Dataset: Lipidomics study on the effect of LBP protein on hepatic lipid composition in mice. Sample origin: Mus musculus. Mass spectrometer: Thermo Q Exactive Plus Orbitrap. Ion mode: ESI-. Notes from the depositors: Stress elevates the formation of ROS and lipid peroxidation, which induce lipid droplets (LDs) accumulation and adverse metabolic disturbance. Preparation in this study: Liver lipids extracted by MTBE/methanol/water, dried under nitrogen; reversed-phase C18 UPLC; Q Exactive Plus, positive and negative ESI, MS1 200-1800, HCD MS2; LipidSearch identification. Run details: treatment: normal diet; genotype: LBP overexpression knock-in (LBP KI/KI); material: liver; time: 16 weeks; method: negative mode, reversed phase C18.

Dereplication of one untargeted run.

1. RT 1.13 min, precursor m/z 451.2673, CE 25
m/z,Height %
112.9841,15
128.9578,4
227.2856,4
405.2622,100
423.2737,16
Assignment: The ion is C25H39O7-. Class: Steroids and steroid derivatives. (p = 0.93).
Peak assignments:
  405.2622 = C24H37O5- loss of CH2O2

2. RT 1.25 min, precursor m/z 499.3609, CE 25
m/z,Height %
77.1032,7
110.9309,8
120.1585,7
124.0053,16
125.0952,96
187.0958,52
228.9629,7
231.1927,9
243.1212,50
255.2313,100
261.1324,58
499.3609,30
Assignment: The ion is C28H51O7-. (p = 1.00).
Peak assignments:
  499.3609 = C28H51O7- precursor
  261.1324 = C12H21O6-
  255.2313 = C16H31O2-
  243.1212 = C12H19O5-
  187.0958 = C9H15O4-

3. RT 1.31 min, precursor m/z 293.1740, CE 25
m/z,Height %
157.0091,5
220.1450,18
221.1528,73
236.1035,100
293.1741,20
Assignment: The ion is C17H25O4-. (p = 1.00).
Peak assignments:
  293.1741 = C17H25O4- precursor
  236.1035 = C13H16O4-•
  221.1528 = C14H21O2- loss of C3H4O2
  220.1450 = C14H20O2-•

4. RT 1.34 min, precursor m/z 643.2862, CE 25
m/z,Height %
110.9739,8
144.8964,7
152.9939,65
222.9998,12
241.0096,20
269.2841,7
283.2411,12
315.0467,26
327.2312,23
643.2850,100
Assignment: [M-H]- of LPI 22:6, C31H49O12P (rule-based lipid annotation).
Peak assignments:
  643.2850 = C31H48O12P- precursor
  327.2312 = C22H31O2-
  315.0467 = C9H16O10P-
  283.2411 = C21H31-
  241.0096 = C6H10O8P-
  222.9998 = C6H8O7P-
  152.9939 = C3H6O5P-

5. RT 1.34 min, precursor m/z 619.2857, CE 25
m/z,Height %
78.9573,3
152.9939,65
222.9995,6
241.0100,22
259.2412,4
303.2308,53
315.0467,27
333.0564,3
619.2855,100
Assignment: lysophosphatidylinositol; LPI 20:4; C29H49O12P; [M-H]-.
Peak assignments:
  619.2855 = C29H48O12P- precursor
  333.0564 = C9H18O11P-
  315.0467 = C9H16O10P-
  303.2308 = C20H31O2-
  259.2412 = C19H31-
  241.0100 = C6H10O8P-
  222.9995 = C6H8O7P-
  152.9939 = C3H6O5P-

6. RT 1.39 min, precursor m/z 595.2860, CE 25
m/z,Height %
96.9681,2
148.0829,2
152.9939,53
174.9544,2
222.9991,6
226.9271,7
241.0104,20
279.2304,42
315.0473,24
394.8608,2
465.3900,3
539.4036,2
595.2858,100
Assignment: Fragments are those of a lysophosphatidylinositol. Mass fits LPI 18:2, C27H49O12P, as [M-H]-. The chain is known only by its carbons and double bonds.
Peak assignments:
  595.2858 = C27H48O12P- precursor
  315.0473 = C9H16O10P-
  279.2304 = C18H31O2-
  241.0104 = C6H10O8P-
  222.9991 = C6H8O7P-
  152.9939 = C3H6O5P-
  96.9681 = H2O4P-

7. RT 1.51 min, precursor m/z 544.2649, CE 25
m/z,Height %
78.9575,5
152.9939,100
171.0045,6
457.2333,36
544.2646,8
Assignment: The ion is C26H43NO9P-. Class: Glycerophospholipids. (p = 0.99).
Peak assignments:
  544.2646 = C26H43NO9P- precursor
  457.2333 = C23H38O7P- loss of C3H5NO2
  171.0045 = C3H8O6P-
  152.9939 = C3H6O5P-

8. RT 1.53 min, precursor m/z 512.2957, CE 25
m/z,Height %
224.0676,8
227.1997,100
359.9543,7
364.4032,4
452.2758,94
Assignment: Fragments are those of a lysophosphatidylcholine. Mass fits LPC 14:0, C22H46NO7P, as [M+HCOO]-. The spectrum gives chain length, not branching or attachment site.
Peak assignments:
  452.2758 = C21H43NO7P- loss of C2H4O2
  227.1997 = C14H27O2-
  224.0676 = C7H15NO5P-

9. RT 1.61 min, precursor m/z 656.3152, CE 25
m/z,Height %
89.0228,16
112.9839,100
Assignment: The ion is C30H52NNaO11P-. Another ion of the same compound would help confirm this. (p = 0.98).
Peak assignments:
  112.9839 = C2H2NaO4-
  89.0228 = C3H5O3-

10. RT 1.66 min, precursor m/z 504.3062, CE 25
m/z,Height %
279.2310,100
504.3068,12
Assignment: C25H47NO7P-; most likely C25H48NO7P as [M-H]-. No structure assigned. Class: Glycerophospholipids. (p = 0.99).
Chance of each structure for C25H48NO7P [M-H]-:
  CCCCCC=CCC=CCCCCCCCC(=O)OCC(O)COP(=O)(O)OCCN(C)C (in silico) 0.13
  CCCCCC=CCC=CCCCCCCCC(=O)OC(CO)COP(=O)(O)OCCN(C)C 0.13
  other 0.74
Peak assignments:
  504.3068 = C25H47NO7P- precursor
  279.2310 = C18H31O2-

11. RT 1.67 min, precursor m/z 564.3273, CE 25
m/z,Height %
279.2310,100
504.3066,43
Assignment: C27H51NO9P-; most likely C26H50NO7P as [M+HCOO]-. No structure assigned. (p = 1.00).
Peak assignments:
  504.3066 = C25H47NO7P- loss of C2H4O2
  279.2310 = C18H31O2-

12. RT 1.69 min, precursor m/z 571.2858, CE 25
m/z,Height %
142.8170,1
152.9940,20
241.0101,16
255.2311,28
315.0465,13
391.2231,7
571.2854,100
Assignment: Fragments are those of a lysophosphatidylinositol. Mass fits LPI 16:0, C25H49O12P, as [M-H]-.
Peak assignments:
  571.2854 = C25H48O12P- precursor
  391.2231 = C19H36O6P-
  315.0465 = C9H16O10P-
  255.2311 = C16H31O2-
  241.0101 = C6H10O8P-
  152.9940 = C3H6O5P-

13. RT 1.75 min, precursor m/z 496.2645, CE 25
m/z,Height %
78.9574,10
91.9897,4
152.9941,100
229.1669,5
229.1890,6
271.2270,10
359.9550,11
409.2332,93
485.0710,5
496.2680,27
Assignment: The ion is C22H43NO9P-. Class: Glycerophospholipids. (p = 1.00).
Peak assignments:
  496.2680 = C22H43NO9P- precursor
  409.2332 = C19H38O7P- loss of C3H5NO2
  152.9941 = C3H6O5P-

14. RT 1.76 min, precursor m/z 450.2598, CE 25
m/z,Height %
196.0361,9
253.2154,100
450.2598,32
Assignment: [M-H]- of LPE 16:1, C21H42NO7P (rule-based lipid annotation).
Peak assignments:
  450.2598 = C21H41NO7P- precursor
  253.2154 = C16H29O2-
  196.0361 = C5H11NO5P-

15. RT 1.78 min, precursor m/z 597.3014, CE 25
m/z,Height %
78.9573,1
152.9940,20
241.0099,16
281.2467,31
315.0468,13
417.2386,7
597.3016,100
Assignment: lysophosphatidylinositol; LPI 18:1; C27H51O12P; [M-H]-.
Peak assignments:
  597.3016 = C27H50O12P- precursor
  417.2386 = C21H38O6P-
  315.0468 = C9H16O10P-
  281.2467 = C18H33O2-
  241.0099 = C6H10O8P-
  152.9940 = C3H6O5P-

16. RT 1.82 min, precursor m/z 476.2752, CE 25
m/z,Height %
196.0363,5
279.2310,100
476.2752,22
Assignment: C23H43NO7P-; most likely C23H44NO7P as [M-H]-. No structure assigned. Class: Glycerophospholipids. (p = 1.00).
Peak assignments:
  476.2752 = C23H43NO7P- precursor
  279.2310 = C18H31O2-
  196.0363 = C5H11NO5P-

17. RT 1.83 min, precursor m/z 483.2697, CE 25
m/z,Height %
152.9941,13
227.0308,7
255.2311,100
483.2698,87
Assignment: LPG 16:0, C22H45O9P, [M-H]-; lysophosphatidylglycerol by its class-specific fragments.
Peak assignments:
  483.2698 = C22H44O9P- precursor
  255.2311 = C16H31O2-
  227.0308 = C6H12O7P-
  152.9941 = C3H6O5P-

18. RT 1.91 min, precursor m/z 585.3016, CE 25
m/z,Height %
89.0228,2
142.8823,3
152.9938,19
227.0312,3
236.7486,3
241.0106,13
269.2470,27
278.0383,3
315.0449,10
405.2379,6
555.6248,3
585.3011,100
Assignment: LPI 17:0, C26H51O12P, [M-H]-; lysophosphatidylinositol by its class-specific fragments.
Peak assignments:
  585.3011 = C26H50O12P- precursor
  405.2379 = C20H38O6P-
  269.2470 = C17H33O2-
  241.0106 = C6H10O8P-
  227.0312 = C6H12O7P-
  152.9938 = C3H6O5P-
  89.0228 = C3H5O3-

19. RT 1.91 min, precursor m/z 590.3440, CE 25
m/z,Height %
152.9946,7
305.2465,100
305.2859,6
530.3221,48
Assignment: [M+HCOO]- of LPC 20:3, C28H52NO7P (rule-based lipid annotation).
Peak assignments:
  530.3221 = C27H49NO7P- loss of C2H4O2
  305.2465 = C20H33O2-
  152.9946 = C3H6O5P-

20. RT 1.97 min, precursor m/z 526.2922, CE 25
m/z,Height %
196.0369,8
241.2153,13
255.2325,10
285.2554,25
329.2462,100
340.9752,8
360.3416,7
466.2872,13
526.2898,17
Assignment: [M-H]- of LPE 22:5, C27H46NO7P (rule-based lipid annotation).
Peak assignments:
  526.2898 = C27H45NO7P- precursor
  329.2462 = C22H33O2-
  241.2153 = C15H29O2-
  196.0369 = C5H11NO5P-

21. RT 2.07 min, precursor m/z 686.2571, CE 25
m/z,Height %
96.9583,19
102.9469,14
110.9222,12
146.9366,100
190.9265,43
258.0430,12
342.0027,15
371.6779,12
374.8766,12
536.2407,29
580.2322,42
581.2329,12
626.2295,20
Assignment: The ion is best explained as C32H41FN7O5S2-.
Peak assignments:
  626.2295 = C30H38N6O5S2-•
  146.9366 = C4FOS2-
  96.9583 = CH2FS2-

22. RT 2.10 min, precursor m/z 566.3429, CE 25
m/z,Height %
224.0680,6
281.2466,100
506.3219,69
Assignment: C27H53NO9P-; most likely C26H52NO7P as [M+HCOO]-. No structure assigned. (p = 0.99).
Peak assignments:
  506.3219 = C25H49NO7P- loss of C2H4O2
  281.2466 = C18H33O2-
  224.0680 = C7H15NO5P-

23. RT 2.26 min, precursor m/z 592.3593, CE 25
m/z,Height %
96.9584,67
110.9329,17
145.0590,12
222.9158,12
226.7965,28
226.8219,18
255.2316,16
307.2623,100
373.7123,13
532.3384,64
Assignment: Fragments are those of a lysophosphatidylcholine. Mass fits LPC 20:2, C28H54NO7P, as [M+HCOO]-.
Peak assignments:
  532.3384 = C27H51NO7P- loss of C2H4O2
  307.2623 = C20H35O2-
  255.2316 = C16H31O2-

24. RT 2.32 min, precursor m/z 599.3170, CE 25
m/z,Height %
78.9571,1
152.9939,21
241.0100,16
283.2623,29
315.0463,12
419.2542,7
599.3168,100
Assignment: Fragments are those of a lysophosphatidylinositol. Mass fits LPI 18:0, C27H53O12P, as [M-H]-.
Peak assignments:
  599.3168 = C27H52O12P- precursor
  419.2542 = C21H40O6P-
  315.0463 = C9H16O10P-
  283.2623 = C18H35O2-
  241.0100 = C6H10O8P-
  152.9939 = C3H6O5P-

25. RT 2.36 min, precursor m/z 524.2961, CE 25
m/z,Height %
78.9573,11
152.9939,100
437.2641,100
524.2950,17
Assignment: The ion is C24H47NO9P-. Class: Glycerophospholipids. (p = 1.00).
Peak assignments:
  524.2950 = C24H47NO9P- precursor
  437.2641 = C21H42O7P- loss of C3H5NO2
  152.9939 = C3H6O5P-
